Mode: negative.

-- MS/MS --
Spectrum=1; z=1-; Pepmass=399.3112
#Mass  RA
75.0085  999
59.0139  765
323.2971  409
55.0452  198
Composition C23H43O5-; not identified further. Retention time: 5.0 min. Collision energy 30.
Peak assignments: 75.0085: C2H3O3- | 59.0139: C2H3O2-

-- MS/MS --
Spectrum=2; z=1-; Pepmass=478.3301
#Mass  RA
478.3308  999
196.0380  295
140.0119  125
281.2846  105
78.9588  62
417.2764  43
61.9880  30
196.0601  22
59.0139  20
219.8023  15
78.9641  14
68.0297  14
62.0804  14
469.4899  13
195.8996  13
Composition C24H49NO6P-; not identified further. Likely class: Glycerophospholipids. Retention time: 5.0 min. Collision energy 30.
Peak assignments: 478.3308: C24H49NO6P- precursor | 417.2764: C22H42O5P- (C2H7NO lost) | 281.2846: C19H37O- | 196.0380: C5H11NO5P- | 140.0119: C2H7NO4P- | 78.9588: O3P- | 59.0139: C2H3O2-

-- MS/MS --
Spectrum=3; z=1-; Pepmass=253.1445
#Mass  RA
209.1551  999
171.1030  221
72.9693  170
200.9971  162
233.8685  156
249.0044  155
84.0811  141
Ion C14H21O4-, likely [M-H]- of C14H22O4; structure open. Retention time: 5.0 min. Collision energy 30.
Candidates for C14H22O4 [M-H]-, with the chance of each: C=C1C(=O)OC(CCCCCCCC)C1C(=O)O (0.29) | 4-methyl-2-octyl-5-oxo-2H-furan-3-carboxylic acid, CCCCCCCCC1OC(=O)C(C)=C1C(=O)O (0.04) | other (0.67)
Peak assignments: 209.1551: C13H21O2- (CO2 lost) | 171.1030: C9H15O3- (C5H6O lost)

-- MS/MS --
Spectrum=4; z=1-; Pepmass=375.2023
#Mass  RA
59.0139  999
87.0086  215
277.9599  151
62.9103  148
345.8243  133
Composition C18H31O8-; not identified further. Retention time: 5.0 min. Collision energy 30.
Peak assignments: 87.0086: C3H3O3- | 59.0139: C2H3O2-

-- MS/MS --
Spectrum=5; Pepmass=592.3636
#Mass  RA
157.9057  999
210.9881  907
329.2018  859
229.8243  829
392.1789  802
No annotation. Retention time: 5.1 min. Collision energy 30.

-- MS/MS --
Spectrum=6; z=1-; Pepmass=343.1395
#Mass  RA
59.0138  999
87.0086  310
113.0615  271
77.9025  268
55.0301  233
Composition C16H23O8-; not identified further. Retention time: 5.1 min. Collision energy 30.
Peak assignments: 113.0615: C6H9O2- | 87.0086: C3H3O3- | 59.0138: C2H3O2-

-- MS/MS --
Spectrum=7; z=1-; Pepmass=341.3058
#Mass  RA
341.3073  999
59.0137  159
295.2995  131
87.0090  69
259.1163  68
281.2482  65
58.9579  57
Composition C21H41O3-; not identified further. Retention time: 5.1 min. Collision energy 30.
Peak assignments: 341.3073: C21H41O3- precursor | 281.2482: C18H33O2- (C3H8O lost) | 87.0090: C3H3O3- | 59.0137: C2H3O2-

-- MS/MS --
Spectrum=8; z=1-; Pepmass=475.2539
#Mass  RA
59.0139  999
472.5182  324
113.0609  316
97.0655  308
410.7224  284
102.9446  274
Composition C23H39O10-; not identified further. Retention time: 5.1 min. Collision energy 30.
Peak assignments: 113.0609: C6H9O2- | 97.0655: C6H9O- | 59.0139: C2H3O2-

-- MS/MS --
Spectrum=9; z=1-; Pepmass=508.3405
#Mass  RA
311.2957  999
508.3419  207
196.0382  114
Lipid: LPE 20:0 (C25H52NO7P, [M-H]-). Retention time: 5.1 min. Collision energy 30.
Peak assignments: 508.3419: C25H51NO7P- precursor | 311.2957: C20H39O2- | 196.0382: C5H11NO5P-

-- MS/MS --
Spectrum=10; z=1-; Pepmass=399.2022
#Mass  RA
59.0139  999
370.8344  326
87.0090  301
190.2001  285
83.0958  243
Composition C20H31O8-; not identified further. Retention time: 5.1 min. Collision energy 30.
Peak assignments: 87.0090: C3H3O3- | 59.0139: C2H3O2-

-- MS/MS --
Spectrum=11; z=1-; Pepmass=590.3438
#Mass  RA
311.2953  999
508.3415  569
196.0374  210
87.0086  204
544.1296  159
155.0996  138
Unassigned. Retention time: 5.2 min. Collision energy 30.

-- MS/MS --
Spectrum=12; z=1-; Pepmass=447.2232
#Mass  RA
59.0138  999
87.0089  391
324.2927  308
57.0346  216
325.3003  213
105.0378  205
Composition C21H35O10-; not identified further. Retention time: 5.2 min. Collision energy 30.
Peak assignments: 87.0089: C3H3O3- | 59.0138: C2H3O2- | 57.0346: C3H5O-

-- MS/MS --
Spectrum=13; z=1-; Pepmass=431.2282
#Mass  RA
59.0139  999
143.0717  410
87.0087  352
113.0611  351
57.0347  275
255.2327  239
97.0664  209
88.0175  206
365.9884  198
Composition C21H35O9-; not identified further. Retention time: 5.3 min. Collision energy 30.
Peak assignments: 255.2327: C16H31O2- | 143.0717: C7H11O3- | 113.0611: C6H9O2- | 97.0664: C6H9O- | 87.0087: C3H3O3- | 59.0139: C2H3O2- | 57.0347: C3H5O-

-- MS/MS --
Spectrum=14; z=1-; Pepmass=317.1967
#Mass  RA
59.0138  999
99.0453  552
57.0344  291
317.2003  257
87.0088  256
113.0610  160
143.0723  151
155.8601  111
Composition C16H29O6-; not identified further. Retention time: 5.3 min. Collision energy 30.
Peak assignments: 317.2003: C16H29O6- precursor | 143.0723: C7H11O3- | 113.0610: C6H9O2- | 99.0453: C5H7O2- | 87.0088: C3H3O3- | 59.0138: C2H3O2- | 57.0344: C3H5O-

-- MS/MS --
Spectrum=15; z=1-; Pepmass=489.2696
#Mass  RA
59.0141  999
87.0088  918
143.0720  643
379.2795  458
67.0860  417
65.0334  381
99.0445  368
Composition C24H41O10-; not identified further. Retention time: 5.4 min. Collision energy 30.
Peak assignments: 143.0720: C7H11O3- | 99.0445: C5H7O2- | 87.0088: C3H3O3- | 59.0141: C2H3O2-

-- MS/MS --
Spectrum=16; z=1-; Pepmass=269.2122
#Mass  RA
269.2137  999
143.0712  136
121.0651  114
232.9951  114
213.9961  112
Composition C16H29O3-; not identified further. Retention time: 5.4 min. Collision energy 30.
Peak assignments: 269.2137: C16H29O3- precursor | 143.0712: C7H11O3- | 121.0651: C8H9O-

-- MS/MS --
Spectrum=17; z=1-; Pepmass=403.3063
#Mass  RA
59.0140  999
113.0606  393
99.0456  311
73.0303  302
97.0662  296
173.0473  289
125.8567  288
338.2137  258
Composition C22H43O6-; not identified further. Retention time: 5.4 min. Collision energy 30.
Peak assignments: 113.0606: C6H9O2- | 99.0456: C5H7O2- | 97.0662: C6H9O- | 73.0303: C3H5O2- | 59.0140: C2H3O2-

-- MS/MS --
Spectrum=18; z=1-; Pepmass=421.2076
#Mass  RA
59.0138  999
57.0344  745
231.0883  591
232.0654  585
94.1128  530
Composition C19H33O10-; not identified further. Retention time: 5.4 min. Collision energy 30.
Peak assignments: 231.0883: C10H15O6- | 59.0138: C2H3O2- | 57.0344: C3H5O-

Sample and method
Sample origin: Caenorhabditis elegans
MS platform: Thermo Orbitrap ID-X Tribrid
Preparation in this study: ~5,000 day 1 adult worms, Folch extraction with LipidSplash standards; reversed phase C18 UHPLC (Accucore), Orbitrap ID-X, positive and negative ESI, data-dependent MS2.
Material: whole worms (day 1 adults)
Medium: NGM plates with OP50, 51 mM NaCl
Genotype: wild type
Time: day 1 adult
Method: negative mode lipidomics, C18
Data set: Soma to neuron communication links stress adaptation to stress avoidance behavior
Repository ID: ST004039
